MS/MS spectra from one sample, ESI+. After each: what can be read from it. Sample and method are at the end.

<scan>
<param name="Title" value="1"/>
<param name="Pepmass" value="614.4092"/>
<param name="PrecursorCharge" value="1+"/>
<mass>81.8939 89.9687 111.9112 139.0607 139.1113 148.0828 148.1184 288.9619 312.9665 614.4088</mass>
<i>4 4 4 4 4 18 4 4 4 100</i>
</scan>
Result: Unknown. It comes off at 966 s.

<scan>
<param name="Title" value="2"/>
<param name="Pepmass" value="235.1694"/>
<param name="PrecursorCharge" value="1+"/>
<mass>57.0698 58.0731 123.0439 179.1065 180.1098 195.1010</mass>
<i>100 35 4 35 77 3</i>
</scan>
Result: Ion C15H23O2+, likely [M+H]+ of C15H22O2; structure open. It comes off at 890 s.
Candidates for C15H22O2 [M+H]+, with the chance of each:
3,5-Ditert-butyl-4-hydroxybenzaldehyde, CC(C)(C)c1cc(C=O)cc(C(C)(C)C)c1O 0.23
3,5-Di-tert-butylsalicylaldehyde, CC(C)(C)c1cc(C=O)c(O)c(C(C)(C)C)c1 0.19
3,5-Di-tert-butylbenzoic acid, CC(C)(C)c1cc(C(=O)O)cc(C(C)(C)C)c1 0.03
other 0.55
Annotated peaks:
179.1065 = C11H15O2+ (loss of C4H8)
123.0439 = C7H7O2+
57.0698 = C4H9+

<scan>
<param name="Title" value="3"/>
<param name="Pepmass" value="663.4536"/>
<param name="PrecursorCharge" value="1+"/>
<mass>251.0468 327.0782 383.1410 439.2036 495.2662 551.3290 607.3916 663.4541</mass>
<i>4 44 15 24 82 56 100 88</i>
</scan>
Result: C42H63O4P, [M+H]+: Tris(2,4-di-tert-butylphenyl)phosphate or an isomer (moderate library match). CC(C)(C)c1ccc(OP(=O)(Oc2ccc(C(C)(C)C)cc2C(C)(C)C)Oc2ccc(C(C)(C)C)cc2C(C)(C)C)c(C(C)(C)C)c1. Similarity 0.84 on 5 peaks. It comes off at 1004 s.
Annotated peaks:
663.4541 = C42H64O4P+ (precursor)
607.3916 = C38H56O4P+ (loss of C4H8)
551.3290 = C34H48O4P+
495.2662 = C30H40O4P+
439.2036 = C26H32O4P+
383.1410 = C22H24O4P+

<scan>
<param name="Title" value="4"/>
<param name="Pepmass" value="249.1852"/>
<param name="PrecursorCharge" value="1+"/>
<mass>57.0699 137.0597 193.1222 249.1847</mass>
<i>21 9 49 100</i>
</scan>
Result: The ion is C16H25O2+. It comes off at 892 s.
Annotated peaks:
249.1847 = C16H25O2+ (precursor)
193.1222 = C12H17O2+ (loss of C4H8)
137.0597 = C8H9O2+
57.0699 = C4H9+

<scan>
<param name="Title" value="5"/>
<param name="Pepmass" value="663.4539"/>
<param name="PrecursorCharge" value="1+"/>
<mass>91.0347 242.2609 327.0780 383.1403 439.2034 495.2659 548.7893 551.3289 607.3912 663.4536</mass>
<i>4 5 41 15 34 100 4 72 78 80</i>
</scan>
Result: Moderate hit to Tris(2,4-di-tert-butylphenyl)phosphate, CC(C)(C)c1ccc(OP(=O)(Oc2ccc(C(C)(C)C)cc2C(C)(C)C)Oc2ccc(C(C)(C)C)cc2C(C)(C)C)c(C(C)(C)C)c1; C42H63O4P as [M+H]+. The formula is firmer than the structure. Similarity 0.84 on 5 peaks. It comes off at 1056 s.
Annotated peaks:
663.4536 = C42H64O4P+ (precursor)
607.3912 = C38H56O4P+ (loss of C4H8)
551.3289 = C34H48O4P+
495.2659 = C30H40O4P+
439.2034 = C26H32O4P+
383.1403 = C22H24O4P+

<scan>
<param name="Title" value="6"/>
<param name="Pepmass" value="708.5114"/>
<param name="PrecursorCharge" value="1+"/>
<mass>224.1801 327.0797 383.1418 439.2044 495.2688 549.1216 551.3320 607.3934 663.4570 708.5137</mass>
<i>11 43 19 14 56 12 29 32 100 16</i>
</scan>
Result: No confident match or formula. It comes off at 954 s.

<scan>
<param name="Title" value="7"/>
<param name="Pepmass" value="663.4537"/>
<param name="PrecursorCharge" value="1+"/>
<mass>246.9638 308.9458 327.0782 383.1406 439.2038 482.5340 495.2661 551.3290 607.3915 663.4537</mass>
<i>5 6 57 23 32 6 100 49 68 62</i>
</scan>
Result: Formula C42H63O4P, ion [M+H]+. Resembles Tris(2,4-di-tert-butylphenyl)phosphate (CC(C)(C)c1ccc(OP(=O)(Oc2ccc(C(C)(C)C)cc2C(C)(C)C)Oc2ccc(C(C)(C)C)cc2C(C)(C)C)c(C(C)(C)C)c1) but not peak for peak; possibly an isomer. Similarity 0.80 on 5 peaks. It comes off at 1069 s.
Annotated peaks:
663.4537 = C42H64O4P+ (precursor)
607.3915 = C38H56O4P+ (loss of C4H8)
551.3290 = C34H48O4P+
495.2661 = C30H40O4P+
439.2038 = C26H32O4P+
383.1406 = C22H24O4P+

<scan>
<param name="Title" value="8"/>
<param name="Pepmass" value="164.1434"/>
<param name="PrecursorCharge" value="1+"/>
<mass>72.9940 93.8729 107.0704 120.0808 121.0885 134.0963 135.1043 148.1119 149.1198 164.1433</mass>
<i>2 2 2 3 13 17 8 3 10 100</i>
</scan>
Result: Ion C11H18N+, likely [M+H]+ of C11H17N; structure open. It comes off at 1072 s.
Annotated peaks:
164.1433 = C11H18N+ (precursor)
149.1198 = C10H15N+•
148.1119 = C10H14N+ (loss of CH4)
135.1043 = C9H13N+•
134.0963 = C9H12N+ (loss of C2H6)
121.0885 = C8H11N+•
120.0808 = C8H10N+ (loss of C3H8)

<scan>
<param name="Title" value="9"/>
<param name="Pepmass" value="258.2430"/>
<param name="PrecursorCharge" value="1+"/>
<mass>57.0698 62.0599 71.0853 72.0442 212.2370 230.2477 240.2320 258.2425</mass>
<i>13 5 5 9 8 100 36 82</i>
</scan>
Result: Ion C15H32NO2+, likely [M+H]+ of C15H31NO2; structure open. Likely class: Carboxylic acids and derivatives. It comes off at 896 s.
Candidates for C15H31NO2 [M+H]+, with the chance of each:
CCCCCCCCCCCCN(C=O)CCO (in silico) 0.20
other 0.80
Annotated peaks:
258.2425 = C15H32NO2+ (precursor)
240.2320 = C15H30NO+ (loss of H2O)
230.2477 = C14H32NO+ (loss of CO)
212.2370 = C14H30N+ (loss of CH2O2)
72.0442 = C3H6NO+
71.0853 = C5H11+
62.0599 = C2H8NO+
57.0698 = C4H9+

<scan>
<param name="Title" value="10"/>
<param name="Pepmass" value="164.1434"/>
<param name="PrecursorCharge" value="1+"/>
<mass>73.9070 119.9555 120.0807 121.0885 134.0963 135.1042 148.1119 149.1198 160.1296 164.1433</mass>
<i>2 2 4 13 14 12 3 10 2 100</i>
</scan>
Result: Ion C11H18N+, likely [M+H]+ of C11H17N; structure open. Likely class: Pyridines and derivatives. It comes off at 1075 s.
Annotated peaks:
164.1433 = C11H18N+ (precursor)
149.1198 = C10H15N+•
148.1119 = C10H14N+ (loss of CH4)
135.1042 = C9H13N+•
134.0963 = C9H12N+ (loss of C2H6)
121.0885 = C8H11N+•
120.0807 = C8H10N+ (loss of C3H8)

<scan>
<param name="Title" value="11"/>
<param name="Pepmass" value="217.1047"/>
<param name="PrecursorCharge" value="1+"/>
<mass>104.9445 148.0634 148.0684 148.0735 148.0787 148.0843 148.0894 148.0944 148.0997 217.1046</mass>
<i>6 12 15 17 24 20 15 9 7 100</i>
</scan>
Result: Unknown. It comes off at 1027 s.

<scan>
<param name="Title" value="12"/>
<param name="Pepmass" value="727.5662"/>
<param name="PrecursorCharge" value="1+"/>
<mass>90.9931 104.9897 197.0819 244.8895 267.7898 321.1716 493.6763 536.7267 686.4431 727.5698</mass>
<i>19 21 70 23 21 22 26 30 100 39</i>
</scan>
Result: Unassigned. It comes off at 1084 s.

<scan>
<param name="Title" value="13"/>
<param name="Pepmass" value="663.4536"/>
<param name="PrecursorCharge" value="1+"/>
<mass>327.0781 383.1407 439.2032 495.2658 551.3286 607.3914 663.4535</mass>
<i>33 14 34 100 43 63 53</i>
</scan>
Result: Level 3: C42H63O4P | [M+H]+ | Tris(2,4-di-tert-butylphenyl)phosphate or isomer | CC(C)(C)c1ccc(OP(=O)(Oc2ccc(C(C)(C)C)cc2C(C)(C)C)Oc2ccc(C(C)(C)C)cc2C(C)(C)C)c(C(C)(C)C)c1. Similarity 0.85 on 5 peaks. It comes off at 1027 s.
Annotated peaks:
663.4535 = C42H64O4P+ (precursor)
607.3914 = C38H56O4P+ (loss of C4H8)
551.3286 = C34H48O4P+
495.2658 = C30H40O4P+
439.2032 = C26H32O4P+
383.1407 = C22H24O4P+

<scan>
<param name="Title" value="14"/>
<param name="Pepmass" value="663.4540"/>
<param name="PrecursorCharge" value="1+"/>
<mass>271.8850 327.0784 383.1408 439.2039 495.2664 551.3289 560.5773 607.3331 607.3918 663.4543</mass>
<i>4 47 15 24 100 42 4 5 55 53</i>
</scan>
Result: [M+H]+ of C42H63O4P. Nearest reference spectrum Tris(2,4-di-tert-butylphenyl)phosphate, CC(C)(C)c1ccc(OP(=O)(Oc2ccc(C(C)(C)C)cc2C(C)(C)C)Oc2ccc(C(C)(C)C)cc2C(C)(C)C)c(C(C)(C)C)c1; the fit is partial, so an isomer is as likely. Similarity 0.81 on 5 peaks. It comes off at 1061 s.
Annotated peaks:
663.4543 = C42H64O4P+ (precursor)
607.3918 = C38H56O4P+ (loss of C4H8)
551.3289 = C34H48O4P+
495.2664 = C30H40O4P+
439.2039 = C26H32O4P+
383.1408 = C22H24O4P+

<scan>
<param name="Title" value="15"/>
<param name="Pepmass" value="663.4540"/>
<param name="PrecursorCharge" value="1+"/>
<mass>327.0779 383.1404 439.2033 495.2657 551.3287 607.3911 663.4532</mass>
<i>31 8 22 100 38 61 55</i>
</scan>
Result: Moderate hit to Tris(2,4-di-tert-butylphenyl)phosphate, CC(C)(C)c1ccc(OP(=O)(Oc2ccc(C(C)(C)C)cc2C(C)(C)C)Oc2ccc(C(C)(C)C)cc2C(C)(C)C)c(C(C)(C)C)c1; C42H63O4P as [M+H]+. The formula is firmer than the structure. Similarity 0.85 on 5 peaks. It comes off at 1018 s.
Annotated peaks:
663.4532 = C42H64O4P+ (precursor)
607.3911 = C38H56O4P+ (loss of C4H8)
551.3287 = C34H48O4P+
495.2657 = C30H40O4P+
439.2033 = C26H32O4P+
383.1404 = C22H24O4P+

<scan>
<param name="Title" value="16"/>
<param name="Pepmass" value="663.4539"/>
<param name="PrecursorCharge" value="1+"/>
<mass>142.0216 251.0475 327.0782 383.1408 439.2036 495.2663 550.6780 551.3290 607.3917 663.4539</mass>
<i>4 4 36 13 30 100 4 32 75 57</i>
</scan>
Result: Formula C42H63O4P, ion [M+H]+. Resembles Tris(2,4-di-tert-butylphenyl)phosphate (CC(C)(C)c1ccc(OP(=O)(Oc2ccc(C(C)(C)C)cc2C(C)(C)C)Oc2ccc(C(C)(C)C)cc2C(C)(C)C)c(C(C)(C)C)c1) but not peak for peak; possibly an isomer. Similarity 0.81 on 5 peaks. It comes off at 1067 s.
Annotated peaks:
663.4539 = C42H64O4P+ (precursor)
607.3917 = C38H56O4P+ (loss of C4H8)
551.3290 = C34H48O4P+
495.2663 = C30H40O4P+
439.2036 = C26H32O4P+
383.1408 = C22H24O4P+

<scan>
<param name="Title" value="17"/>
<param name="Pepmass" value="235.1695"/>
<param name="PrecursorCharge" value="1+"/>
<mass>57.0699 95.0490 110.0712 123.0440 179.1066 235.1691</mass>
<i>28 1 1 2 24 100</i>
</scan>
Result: The ion is C15H23O2+. It comes off at 887 s.
Annotated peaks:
235.1691 = C15H23O2+ (precursor)
179.1066 = C11H15O2+ (loss of C4H8)
123.0440 = C7H7O2+
57.0699 = C4H9+

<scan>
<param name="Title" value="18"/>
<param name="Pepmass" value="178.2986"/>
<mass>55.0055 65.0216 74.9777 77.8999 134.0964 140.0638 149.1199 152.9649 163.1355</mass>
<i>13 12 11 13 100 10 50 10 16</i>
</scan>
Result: No annotation. It comes off at 1082 s.

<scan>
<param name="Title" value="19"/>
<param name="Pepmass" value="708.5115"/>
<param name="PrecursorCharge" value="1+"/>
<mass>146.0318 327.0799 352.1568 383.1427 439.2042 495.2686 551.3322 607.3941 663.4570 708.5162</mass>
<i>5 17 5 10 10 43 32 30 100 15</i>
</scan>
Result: Unassigned. It comes off at 1043 s.

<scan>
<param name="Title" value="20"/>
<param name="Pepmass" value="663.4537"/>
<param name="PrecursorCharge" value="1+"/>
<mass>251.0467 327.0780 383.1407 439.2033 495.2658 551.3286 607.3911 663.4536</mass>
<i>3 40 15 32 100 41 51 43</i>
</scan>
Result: Putatively Tris(2,4-di-tert-butylphenyl)phosphate (C42H63O4P, [M+H]+): CC(C)(C)c1ccc(OP(=O)(Oc2ccc(C(C)(C)C)cc2C(C)(C)C)Oc2ccc(C(C)(C)C)cc2C(C)(C)C)c(C(C)(C)C)c1. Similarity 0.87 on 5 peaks. It comes off at 1009 s.
Annotated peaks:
663.4536 = C42H64O4P+ (precursor)
607.3911 = C38H56O4P+ (loss of C4H8)
551.3286 = C34H48O4P+
495.2658 = C30H40O4P+
439.2033 = C26H32O4P+
383.1407 = C22H24O4P+

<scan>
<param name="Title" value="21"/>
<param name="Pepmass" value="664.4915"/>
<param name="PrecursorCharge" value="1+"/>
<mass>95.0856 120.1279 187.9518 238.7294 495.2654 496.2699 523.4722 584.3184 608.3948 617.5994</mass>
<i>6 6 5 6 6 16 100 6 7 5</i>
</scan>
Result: PE 30:0, C35H70NO8P, [M+H]+; phosphatidylethanolamine by its class-specific fragments. It comes off at 918 s.
Annotated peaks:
523.4722 = C33H63O4+
95.0856 = C7H11+

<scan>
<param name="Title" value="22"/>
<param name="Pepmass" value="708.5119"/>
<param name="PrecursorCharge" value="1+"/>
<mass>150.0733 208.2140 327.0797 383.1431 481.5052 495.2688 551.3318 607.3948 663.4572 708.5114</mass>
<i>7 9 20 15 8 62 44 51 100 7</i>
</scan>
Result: No confident match or formula. It comes off at 1062 s.

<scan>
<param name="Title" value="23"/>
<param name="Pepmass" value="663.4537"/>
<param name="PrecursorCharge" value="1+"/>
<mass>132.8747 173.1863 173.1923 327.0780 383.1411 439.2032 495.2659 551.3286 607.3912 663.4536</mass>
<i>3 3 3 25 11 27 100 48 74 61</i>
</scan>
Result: Formula C42H63O4P, ion [M+H]+. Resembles Tris(2,4-di-tert-butylphenyl)phosphate (CC(C)(C)c1ccc(OP(=O)(Oc2ccc(C(C)(C)C)cc2C(C)(C)C)Oc2ccc(C(C)(C)C)cc2C(C)(C)C)c(C(C)(C)C)c1) but not peak for peak; possibly an isomer. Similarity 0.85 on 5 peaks. It comes off at 1080 s.
Annotated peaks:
663.4536 = C42H64O4P+ (precursor)
607.3912 = C38H56O4P+ (loss of C4H8)
551.3286 = C34H48O4P+
495.2659 = C30H40O4P+
439.2032 = C26H32O4P+
383.1411 = C22H24O4P+

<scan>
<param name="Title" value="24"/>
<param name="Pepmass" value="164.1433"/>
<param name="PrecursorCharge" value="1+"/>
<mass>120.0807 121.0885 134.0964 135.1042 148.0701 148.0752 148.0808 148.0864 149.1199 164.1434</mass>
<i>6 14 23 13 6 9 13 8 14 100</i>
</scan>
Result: The ion is C11H18N+. It comes off at 1059 s.
Candidates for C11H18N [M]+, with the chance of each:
(2-ethylphenyl)-trimethylazanium, CCc1ccccc1[N+](C)(C)C 0.07
diethyl-methyl-phenylazanium, CC[N+](C)(CC)c1ccccc1 0.06
ethyl-dimethyl-(2-methylphenyl)azanium, CC[N+](C)(C)c1ccccc1C 0.04
ethyl-dimethyl-(4-methylphenyl)azanium, CC[N+](C)(C)c1ccc(C)cc1 0.03
other 0.80
Annotated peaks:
164.1434 = C11H18N+ (precursor)
149.1199 = C10H15N+•
135.1042 = C9H13N+•
134.0964 = C9H12N+ (loss of C2H6)
121.0885 = C8H11N+•
120.0807 = C8H10N+ (loss of C3H8)

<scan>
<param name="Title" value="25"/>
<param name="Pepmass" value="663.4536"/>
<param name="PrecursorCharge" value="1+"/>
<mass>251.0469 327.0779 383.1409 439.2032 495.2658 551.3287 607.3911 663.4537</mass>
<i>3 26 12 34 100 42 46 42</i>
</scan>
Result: Tris(2,4-di-tert-butylphenyl)phosphate, C42H63O4P, [M+H]+, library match (level 2). SMILES CC(C)(C)c1ccc(OP(=O)(Oc2ccc(C(C)(C)C)cc2C(C)(C)C)Oc2ccc(C(C)(C)C)cc2C(C)(C)C)c(C(C)(C)C)c1. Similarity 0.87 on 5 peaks. It comes off at 1021 s.
Annotated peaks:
663.4537 = C42H64O4P+ (precursor)
607.3911 = C38H56O4P+ (loss of C4H8)
551.3287 = C34H48O4P+
495.2658 = C30H40O4P+
439.2032 = C26H32O4P+
383.1409 = C22H24O4P+

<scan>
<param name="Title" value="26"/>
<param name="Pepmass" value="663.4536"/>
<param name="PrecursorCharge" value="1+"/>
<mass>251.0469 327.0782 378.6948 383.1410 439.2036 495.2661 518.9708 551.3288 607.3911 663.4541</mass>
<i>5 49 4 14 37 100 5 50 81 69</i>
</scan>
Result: Tentative: Tris(2,4-di-tert-butylphenyl)phosphate (C42H63O4P, [M+H]+), CC(C)(C)c1ccc(OP(=O)(Oc2ccc(C(C)(C)C)cc2C(C)(C)C)Oc2ccc(C(C)(C)C)cc2C(C)(C)C)c(C(C)(C)C)c1, or a close isomer. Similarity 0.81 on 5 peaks. Co-elutes with scan 22, which gives this ion as a fragment: possibly formed in the source. It comes off at 1058 s.
Annotated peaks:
663.4541 = C42H64O4P+ (precursor)
607.3911 = C38H56O4P+ (loss of C4H8)
551.3288 = C34H48O4P+
495.2661 = C30H40O4P+
439.2036 = C26H32O4P+
383.1410 = C22H24O4P+

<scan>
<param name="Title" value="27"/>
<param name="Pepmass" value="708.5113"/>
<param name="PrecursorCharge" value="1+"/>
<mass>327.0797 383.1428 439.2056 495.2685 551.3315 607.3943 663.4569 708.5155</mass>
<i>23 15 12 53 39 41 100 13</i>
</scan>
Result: Not annotated. It comes off at 1013 s.

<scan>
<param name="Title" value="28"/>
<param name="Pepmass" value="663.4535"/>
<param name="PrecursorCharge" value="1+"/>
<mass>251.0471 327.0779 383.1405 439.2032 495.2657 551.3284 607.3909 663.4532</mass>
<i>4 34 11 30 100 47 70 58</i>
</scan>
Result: Level 2: Tris(2,4-di-tert-butylphenyl)phosphate | C42H63O4P | [M+H]+ | CC(C)(C)c1cc(C(C)(C)C)ccc1OP(=O)(Oc1ccc(C(C)(C)C)cc1C(C)(C)C)Oc1ccc(C(C)(C)C)cc1C(C)(C)C. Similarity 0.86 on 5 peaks. It comes off at 1035 s.
Annotated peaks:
663.4532 = C42H64O4P+ (precursor)
607.3909 = C38H56O4P+ (loss of C4H8)
551.3284 = C34H48O4P+
495.2657 = C30H40O4P+
439.2032 = C26H32O4P+
383.1405 = C22H24O4P+

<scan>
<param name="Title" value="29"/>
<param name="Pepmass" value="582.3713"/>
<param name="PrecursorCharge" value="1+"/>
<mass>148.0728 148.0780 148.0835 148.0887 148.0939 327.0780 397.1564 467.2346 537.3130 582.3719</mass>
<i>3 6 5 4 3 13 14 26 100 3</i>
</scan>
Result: No annotation. It comes off at 1016 s.

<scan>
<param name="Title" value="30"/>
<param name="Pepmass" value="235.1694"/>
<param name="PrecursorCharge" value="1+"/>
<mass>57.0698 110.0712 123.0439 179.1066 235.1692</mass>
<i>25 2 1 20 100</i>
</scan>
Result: The ion is C15H23O2+. It comes off at 892 s.
Annotated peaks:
235.1692 = C15H23O2+ (precursor)
179.1066 = C11H15O2+ (loss of C4H8)
123.0439 = C7H7O2+
57.0698 = C4H9+

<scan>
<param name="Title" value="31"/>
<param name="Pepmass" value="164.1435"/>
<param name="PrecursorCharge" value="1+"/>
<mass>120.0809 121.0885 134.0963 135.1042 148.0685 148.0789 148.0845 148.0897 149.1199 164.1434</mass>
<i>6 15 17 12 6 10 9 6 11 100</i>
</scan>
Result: The ion is C11H18N+. It comes off at 1069 s.
Candidates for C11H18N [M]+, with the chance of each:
(2-ethylphenyl)-trimethylazanium, CCc1ccccc1[N+](C)(C)C 0.07
diethyl-methyl-phenylazanium, CC[N+](C)(CC)c1ccccc1 0.06
ethyl-dimethyl-(2-methylphenyl)azanium, CC[N+](C)(C)c1ccccc1C 0.04
ethyl-dimethyl-(4-methylphenyl)azanium, CC[N+](C)(C)c1ccc(C)cc1 0.03
other 0.80
Annotated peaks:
164.1434 = C11H18N+ (precursor)
149.1199 = C10H15N+•
135.1042 = C9H13N+•
134.0963 = C9H12N+ (loss of C2H6)
121.0885 = C8H11N+•
120.0809 = C8H10N+ (loss of C3H8)

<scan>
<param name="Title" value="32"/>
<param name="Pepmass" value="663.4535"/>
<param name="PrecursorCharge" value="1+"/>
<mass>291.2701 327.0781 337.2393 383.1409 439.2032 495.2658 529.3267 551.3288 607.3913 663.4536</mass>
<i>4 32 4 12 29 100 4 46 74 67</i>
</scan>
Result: Tentative: Tris(2,4-di-tert-butylphenyl)phosphate (C42H63O4P, [M+H]+), CC(C)(C)c1ccc(OP(=O)(Oc2ccc(C(C)(C)C)cc2C(C)(C)C)Oc2ccc(C(C)(C)C)cc2C(C)(C)C)c(C(C)(C)C)c1, or a close isomer. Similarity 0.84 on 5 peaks. It comes off at 1049 s.
Annotated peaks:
663.4536 = C42H64O4P+ (precursor)
607.3913 = C38H56O4P+ (loss of C4H8)
551.3288 = C34H48O4P+
495.2658 = C30H40O4P+
439.2032 = C26H32O4P+
383.1409 = C22H24O4P+

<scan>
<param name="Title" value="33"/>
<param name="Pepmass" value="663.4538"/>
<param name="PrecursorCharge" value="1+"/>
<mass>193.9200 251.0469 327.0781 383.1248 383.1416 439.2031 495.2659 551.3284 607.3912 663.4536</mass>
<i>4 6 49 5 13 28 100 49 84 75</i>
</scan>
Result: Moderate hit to Tris(2,4-di-tert-butylphenyl)phosphate, CC(C)(C)c1ccc(OP(=O)(Oc2ccc(C(C)(C)C)cc2C(C)(C)C)Oc2ccc(C(C)(C)C)cc2C(C)(C)C)c(C(C)(C)C)c1; C42H63O4P as [M+H]+. The formula is firmer than the structure. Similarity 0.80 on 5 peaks. It comes off at 1032 s.
Annotated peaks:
663.4536 = C42H64O4P+ (precursor)
607.3912 = C38H56O4P+ (loss of C4H8)
551.3284 = C34H48O4P+
495.2659 = C30H40O4P+
439.2031 = C26H32O4P+

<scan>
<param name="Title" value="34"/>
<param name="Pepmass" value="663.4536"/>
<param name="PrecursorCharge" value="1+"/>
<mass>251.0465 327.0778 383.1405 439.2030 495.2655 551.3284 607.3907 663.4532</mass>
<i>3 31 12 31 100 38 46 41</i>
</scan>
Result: [M+H]+ of Tris(2,4-di-tert-butylphenyl)phosphate (C42H63O4P); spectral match. CC(C)(C)c1ccc(OP(=O)(Oc2ccc(C(C)(C)C)cc2C(C)(C)C)Oc2ccc(C(C)(C)C)cc2C(C)(C)C)c(C(C)(C)C)c1 Regioisomers cannot be ruled out by MS2. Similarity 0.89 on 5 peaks. It comes off at 1012 s.
Annotated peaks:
663.4532 = C42H64O4P+ (precursor)
607.3907 = C38H56O4P+ (loss of C4H8)
551.3284 = C34H48O4P+
495.2655 = C30H40O4P+
439.2030 = C26H32O4P+
383.1405 = C22H24O4P+

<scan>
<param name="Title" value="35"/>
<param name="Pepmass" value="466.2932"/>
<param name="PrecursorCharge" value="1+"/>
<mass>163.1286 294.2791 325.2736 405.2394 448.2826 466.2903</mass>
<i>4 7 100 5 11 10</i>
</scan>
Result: [M+H]+ of LPE 17:1, C22H44NO7P (rule-based lipid annotation). Double-bond position and branching are not determined. It comes off at 886 s.
Annotated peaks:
466.2903 = C22H45NO7P+ (precursor)
448.2826 = C22H43NO6P+ (loss of H2O)
405.2394 = C20H38O6P+ (loss of C2H7NO)
325.2736 = C20H37O3+
294.2791 = C19H36NO+

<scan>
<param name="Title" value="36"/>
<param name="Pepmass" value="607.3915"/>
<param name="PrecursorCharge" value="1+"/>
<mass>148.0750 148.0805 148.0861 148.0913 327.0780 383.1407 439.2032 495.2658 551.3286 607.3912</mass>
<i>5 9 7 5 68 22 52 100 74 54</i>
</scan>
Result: Ion C38H56O4P+, likely [M+H]+ of C38H55O4P; structure open. It comes off at 1006 s.
Candidates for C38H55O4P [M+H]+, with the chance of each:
CC(C)(C)c1ccc(OP(=O)(Oc2ccc(C(C)(C)C)cc2C(C)(C)C)Oc2ccc(C(C)(C)C)cc2C(C)(C)C)cc1 (in silico) 0.15
(2-tert-butylphenyl) bis(2,4-ditert-butylphenyl) phosphate, CC(C)(C)c1ccc(OP(=O)(Oc2ccccc2C(C)(C)C)Oc2ccc(C(C)(C)C)cc2C(C)(C)C)c(C(C)(C)C)c1 0.14
other 0.71
Annotated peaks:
607.3912 = C38H56O4P+ (precursor)
551.3286 = C34H48O4P+ (loss of C4H8)
495.2658 = C30H40O4P+
439.2032 = C26H32O4P+
383.1407 = C22H24O4P+
327.0780 = C18H16O4P+

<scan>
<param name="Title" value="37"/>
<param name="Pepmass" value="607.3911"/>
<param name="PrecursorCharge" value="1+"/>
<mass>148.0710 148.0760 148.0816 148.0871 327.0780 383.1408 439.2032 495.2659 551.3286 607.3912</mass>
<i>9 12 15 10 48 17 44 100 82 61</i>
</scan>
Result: Ion C38H56O4P+, likely [M+H]+ of C38H55O4P; structure open. It comes off at 1013 s.
Candidates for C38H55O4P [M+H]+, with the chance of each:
CC(C)(C)c1ccc(OP(=O)(Oc2ccc(C(C)(C)C)cc2C(C)(C)C)Oc2ccc(C(C)(C)C)cc2C(C)(C)C)cc1 (in silico) 0.15
(2-tert-butylphenyl) bis(2,4-ditert-butylphenyl) phosphate, CC(C)(C)c1ccc(OP(=O)(Oc2ccccc2C(C)(C)C)Oc2ccc(C(C)(C)C)cc2C(C)(C)C)c(C(C)(C)C)c1 0.14
other 0.71
Annotated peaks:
607.3912 = C38H56O4P+ (precursor)
551.3286 = C34H48O4P+ (loss of C4H8)
495.2659 = C30H40O4P+
439.2032 = C26H32O4P+
383.1408 = C22H24O4P+
327.0780 = C18H16O4P+

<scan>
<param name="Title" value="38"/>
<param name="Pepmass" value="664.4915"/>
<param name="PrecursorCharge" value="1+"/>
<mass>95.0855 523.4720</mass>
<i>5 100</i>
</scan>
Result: Level 3: PE 30:0 | C35H70NO8P | [M+H]+. Sum composition; the individual chains are not resolved. It comes off at 903 s.
Annotated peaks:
523.4720 = C33H63O4+
95.0855 = C7H11+

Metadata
Source: Escherichia coli
MS platform: Orbitrap Fusion Lumos
Preparation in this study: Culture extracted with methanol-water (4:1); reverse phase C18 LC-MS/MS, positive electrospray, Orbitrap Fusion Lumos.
Run details: strain: BL21(DE3); method: C18 reverse phase, positive ESI, Orbitrap Fusion Lumos; genotype: expressing Bifidobacterium bile salt hydrolase; treatment: untreated; bile acid set: unconjugated (CD); extract: methanol-water (4:1); material: bacterial culture
Study: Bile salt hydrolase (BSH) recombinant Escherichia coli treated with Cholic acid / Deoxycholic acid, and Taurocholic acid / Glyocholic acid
Keywords: Escherichia coli BL21 (DE3), Cholic Acid, Deoxycholic Acid, Taurochloric acid, Glyococholic acid, Bile salt hydrolase
